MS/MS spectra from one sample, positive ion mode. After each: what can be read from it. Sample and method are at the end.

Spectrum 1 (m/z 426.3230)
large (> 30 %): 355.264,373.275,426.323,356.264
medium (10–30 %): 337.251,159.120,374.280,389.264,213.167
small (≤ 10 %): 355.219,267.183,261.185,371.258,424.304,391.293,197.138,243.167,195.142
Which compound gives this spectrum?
Composition C24H44NO5+; not identified further. Class: Steroids and steroid derivatives. Retention 5.1 min.
Peak assignments: m/z 426.323 precursor; m/z 373.275 C24H37O3+ (2 H2O + NH3 lost); m/z 355.264 C24H35O2+ (H9NO3 lost); m/z 337.251 C24H33O+ (H11NO4 lost); m/z 213.167 C16H21+; m/z 159.120 C12H15+

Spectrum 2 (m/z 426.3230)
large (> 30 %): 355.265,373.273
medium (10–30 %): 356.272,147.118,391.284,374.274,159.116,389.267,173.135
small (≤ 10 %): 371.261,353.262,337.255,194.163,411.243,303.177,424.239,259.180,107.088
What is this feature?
Formula C24H40O5, ion [M+NH4]+. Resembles cholic acid (C(CC(C)C1CCC2C3C(O)CC4CC(O)CCC4(C)C3CC(O)C12C)C(=O)O) but not peak for peak; possibly an isomer. Class: Lipids and lipid-like molecules > Steroids and steroid derivatives. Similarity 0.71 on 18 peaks. Retention 5.1 min.
Peak assignments: m/z 391.284 C24H39O4+ (H2O + NH3 lost); m/z 373.273 C24H37O3+ (2 H2O + NH3 lost); m/z 355.265 C24H35O2+ (H9NO3 lost); m/z 337.255 C24H33O+ (H11NO4 lost); m/z 173.135 C13H17+; m/z 147.118 C11H15+; m/z 107.088 C8H11+

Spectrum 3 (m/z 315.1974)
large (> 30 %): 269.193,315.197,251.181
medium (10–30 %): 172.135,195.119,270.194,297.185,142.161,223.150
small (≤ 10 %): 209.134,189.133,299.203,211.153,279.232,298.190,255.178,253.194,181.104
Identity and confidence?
Composition C20H27O3+; not identified further. Retention 5.2 min.
Peak assignments: m/z 315.197 precursor; m/z 297.185 C20H25O2+ (H2O lost); m/z 269.193 C19H25O+ (CH2O2 lost); m/z 255.178 C18H23O+ (C2H4O2 lost); m/z 253.194 C19H25+ (CH2O3 lost); m/z 251.181 C19H23+ (CH2O2 + H2O lost); m/z 223.150 C17H19+ (C3H8O3 lost); m/z 209.134 C16H17+ (C4H10O3 lost); m/z 195.119 C15H15+ (C5H12O3 lost); m/z 181.104 C14H13+ (C6H14O3 lost)

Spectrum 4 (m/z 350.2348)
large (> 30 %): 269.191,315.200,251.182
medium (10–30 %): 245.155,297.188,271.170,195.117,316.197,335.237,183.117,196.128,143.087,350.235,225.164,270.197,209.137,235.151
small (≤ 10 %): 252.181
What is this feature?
Ion C20H32NO4+, likely [M+NH4]+ of C20H28O4; structure open. Retention 5.2 min.
Peak assignments: m/z 350.235 precursor; m/z 315.200 C20H27O3+ (H2O + NH3 lost); m/z 297.188 C20H25O2+ (2 H2O + NH3 lost); m/z 271.170 C18H23O2+ (C2H9NO2 lost); m/z 269.191 C19H25O+ (CH7NO3 lost); m/z 251.182 C19H23+ (CH9NO4 lost); m/z 245.155 C16H21O2+ (C4H11NO2 lost); m/z 235.151 C18H19+ (C2H13NO4 lost); m/z 225.164 C17H21+ (C3H11NO4 lost); m/z 183.117 C14H15+ (C6H17NO4 lost); m/z 143.087 C11H11+
Candidates for C20H28O4 [M+NH4]+, with the chance of each: CC(C)(O)c1ccc2c(c1)C(O)CC1C(C)(C(=O)O)CCCC21C (0.19); 1beta,7beta-Dihydroxydehydroabietic acid, CC(C)c1ccc2c(c1)C(O)CC1C(C)(C(=O)O)CCC(O)C21C (0.05); CC(C)(O)c1ccc2c(c1)CCC1C(C)(C(=O)O)CCC(O)C21C (0.04); not listed (0.72)

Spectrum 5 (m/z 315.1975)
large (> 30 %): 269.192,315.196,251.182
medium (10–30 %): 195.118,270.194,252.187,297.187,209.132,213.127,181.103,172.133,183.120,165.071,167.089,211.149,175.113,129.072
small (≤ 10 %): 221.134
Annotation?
Composition C20H27O3+; not identified further. Retention 5.2 min.
Peak assignments: m/z 315.196 precursor; m/z 297.187 C20H25O2+ (H2O lost); m/z 269.192 C19H25O+ (CH2O2 lost); m/z 251.182 C19H23+ (CH2O2 + H2O lost); m/z 221.134 C17H17+ (C3H10O3 lost); m/z 213.127 C15H17O+ (C5H10O2 lost); m/z 211.149 C16H19+ (C4H8O3 lost); m/z 209.132 C16H17+ (C4H10O3 lost); m/z 195.118 C15H15+ (C5H12O3 lost); m/z 181.103 C14H13+ (C6H14O3 lost); m/z 175.113 C12H15O+ (C8H12O2 lost); m/z 165.071 C13H9+ (C7H18O3 lost); m/z 129.072 C10H9+ (C10H18O3 lost)

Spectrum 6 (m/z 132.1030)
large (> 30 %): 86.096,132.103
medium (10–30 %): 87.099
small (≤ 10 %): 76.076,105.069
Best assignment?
Ion C6H14NO2+, likely [M+H]+ of C6H13NO2; structure open. Class: Carboxylic acids and derivatives. Retention 5.2 min.
Peak assignments: m/z 132.103 precursor; m/z 86.096 C5H12N+ (CH2O2 lost); m/z 76.076 C3H10NO+ (C3H4O lost)
Candidates for C6H13NO2 [M+H]+, with the chance of each: Leucine, CC(C)CC(N)C(=O)O (0.30); not listed (0.70)

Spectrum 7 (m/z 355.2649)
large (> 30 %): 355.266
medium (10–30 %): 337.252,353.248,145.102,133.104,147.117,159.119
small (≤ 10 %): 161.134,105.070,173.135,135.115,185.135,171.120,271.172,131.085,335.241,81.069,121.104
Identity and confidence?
Composition C24H35O2+; not identified further. May be an in-source fragment. Retention 5.3 min.
Peak assignments: m/z 355.266 precursor; m/z 337.252 C24H33O+ (H2O lost); m/z 271.172 C18H23O2+ (C6H12 lost); m/z 185.135 C14H17+ (C10H18O2 lost); m/z 173.135 C13H17+ (C11H18O2 lost); m/z 171.120 C13H15+ (C11H20O2 lost); m/z 161.134 C12H17+ (C12H18O2 lost); m/z 159.119 C12H15+ (C12H20O2 lost); m/z 147.117 C11H15+; m/z 145.102 C11H13+; m/z 133.104 C10H13+; m/z 131.085 C10H11+; m/z 121.104 C9H13+; m/z 105.070 C8H9+; m/z 81.069 C6H9+

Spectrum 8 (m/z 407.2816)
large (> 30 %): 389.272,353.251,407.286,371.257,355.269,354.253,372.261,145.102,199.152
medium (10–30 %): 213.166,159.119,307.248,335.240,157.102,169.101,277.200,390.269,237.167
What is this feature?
Ion C24H39O5+, likely [M+H]+ of C24H38O5; structure open. Class: Steroids and steroid derivatives. Retention 5.3 min.
Peak assignments: m/z 407.286 precursor; m/z 389.272 C24H37O4+ (H2O lost); m/z 371.257 C24H35O3+ (2 H2O lost); m/z 353.251 C24H33O2+ (3 H2O lost); m/z 335.240 C24H31O+ (H8O4 lost); m/z 307.248 C16H35O5+ (C8H4 lost); m/z 277.200 C14H29O5+ (C10H10 lost); m/z 213.166 C16H21+ (C8H18O5 lost); m/z 169.101 C13H13+; m/z 159.119 C12H15+; m/z 157.102 C12H13+; m/z 145.102 C11H13+
Candidates for C24H38O5 [M+H]+, with the chance of each: 3-Dehydrocholic acid, CC(CCC(=O)O)C1CCC2C3C(O)CC4CC(=O)CCC4(C)C3CC(O)C12C (0.20); 3alpha,12beta-Dihydroxy-11-oxo-5beta-cholan-24-oic Acid, CC(CCC(=O)O)C1CCC2C3CCC4CC(O)CCC4(C)C3C(=O)C(O)C12C (0.05); 2beta,3beta-Dihydroxy-6-oxo-5alpha-cholan-24-oic Acid, CC(CCC(=O)O)C1CCC2C3CC(=O)C4CC(O)C(O)CC4(C)C3CCC12C (0.04); CC(CCC(=O)O)C1CCC2C3C(=O)C(O)C4CC(O)CCC4(C)C3CCC12C (0.04); CC(CCC(=O)O)C1CCC2C(CC=O)C(C3(C)CCC(O)CC3=O)CCC12C (0.04); not listed (0.63)

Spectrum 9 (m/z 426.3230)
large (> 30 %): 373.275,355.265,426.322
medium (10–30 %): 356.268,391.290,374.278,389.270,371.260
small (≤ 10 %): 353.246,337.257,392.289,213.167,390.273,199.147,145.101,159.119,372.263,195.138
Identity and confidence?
C24H40O5, [M+NH4]+: cholic acid or an isomer (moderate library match). CC(CCC(=O)O)C1CCC2C3C(O)CC4CC(O)CCC4(C)C3CC(O)C12C. Retention 5.4 min.
Peak assignments: m/z 426.322 precursor; m/z 391.290 C24H39O4+ (H2O + NH3 lost); m/z 373.275 C24H37O3+ (2 H2O + NH3 lost); m/z 355.265 C24H35O2+ (H9NO3 lost); m/z 337.257 C24H33O+ (H11NO4 lost); m/z 213.167 C16H21+; m/z 199.147 C15H19+; m/z 159.119 C12H15+; m/z 145.101 C11H13+

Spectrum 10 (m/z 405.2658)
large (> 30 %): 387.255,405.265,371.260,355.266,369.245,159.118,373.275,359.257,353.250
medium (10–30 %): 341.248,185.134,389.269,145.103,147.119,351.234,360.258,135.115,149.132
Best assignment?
Composition C24H37O5+; not identified further. Retention 5.5 min.
Peak assignments: m/z 405.265 precursor; m/z 387.255 C24H35O4+ (H2O lost); m/z 369.245 C24H33O3+ (2 H2O lost); m/z 359.257 C23H35O3+ (CH2O2 lost); m/z 351.234 C24H31O2+ (3 H2O lost); m/z 341.248 C23H33O2+ (CH2O2 + H2O lost); m/z 185.134 C14H17+; m/z 159.118 C12H15+; m/z 149.132 C11H17+; m/z 147.119 C11H15+; m/z 145.103 C11H13+

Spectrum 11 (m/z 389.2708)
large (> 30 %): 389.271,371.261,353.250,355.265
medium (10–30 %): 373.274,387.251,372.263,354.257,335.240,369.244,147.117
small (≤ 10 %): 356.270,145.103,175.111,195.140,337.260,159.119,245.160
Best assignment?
Composition C24H37O4+; not identified further. Class: Steroids and steroid derivatives. Retention 5.6 min.
Peak assignments: m/z 389.271 precursor; m/z 371.261 C24H35O3+ (H2O lost); m/z 353.250 C24H33O2+ (2 H2O lost); m/z 335.240 C24H31O+ (3 H2O lost); m/z 195.140 C12H19O2+ (C12H18O2 lost); m/z 175.111 C12H15O+; m/z 159.119 C12H15+; m/z 147.117 C11H15+; m/z 145.103 C11H13+

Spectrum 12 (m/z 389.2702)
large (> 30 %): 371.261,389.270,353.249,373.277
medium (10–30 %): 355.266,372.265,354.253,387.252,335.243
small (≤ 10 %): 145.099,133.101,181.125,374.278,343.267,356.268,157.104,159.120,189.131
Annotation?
Composition C24H37O4+; not identified further. Class: Steroids and steroid derivatives. Retention 5.6 min.
Peak assignments: m/z 389.270 precursor; m/z 371.261 C24H35O3+ (H2O lost); m/z 353.249 C24H33O2+ (2 H2O lost); m/z 343.267 C23H35O2+ (CH2O2 lost); m/z 335.243 C24H31O+ (3 H2O lost); m/z 189.131 C13H17O+; m/z 181.125 C11H17O2+; m/z 159.120 C12H15+; m/z 133.101 C10H13+

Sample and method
Source: Mus musculus
MS platform: maXis
Study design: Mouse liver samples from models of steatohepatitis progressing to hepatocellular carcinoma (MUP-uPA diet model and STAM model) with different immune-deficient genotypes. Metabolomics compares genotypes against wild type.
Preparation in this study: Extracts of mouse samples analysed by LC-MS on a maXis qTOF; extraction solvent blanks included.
Genotype: Cd8a knockout
Model: MUP-uPA
Project: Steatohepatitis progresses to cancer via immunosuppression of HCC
Tags: HCC, NAFLD, NASH
Repository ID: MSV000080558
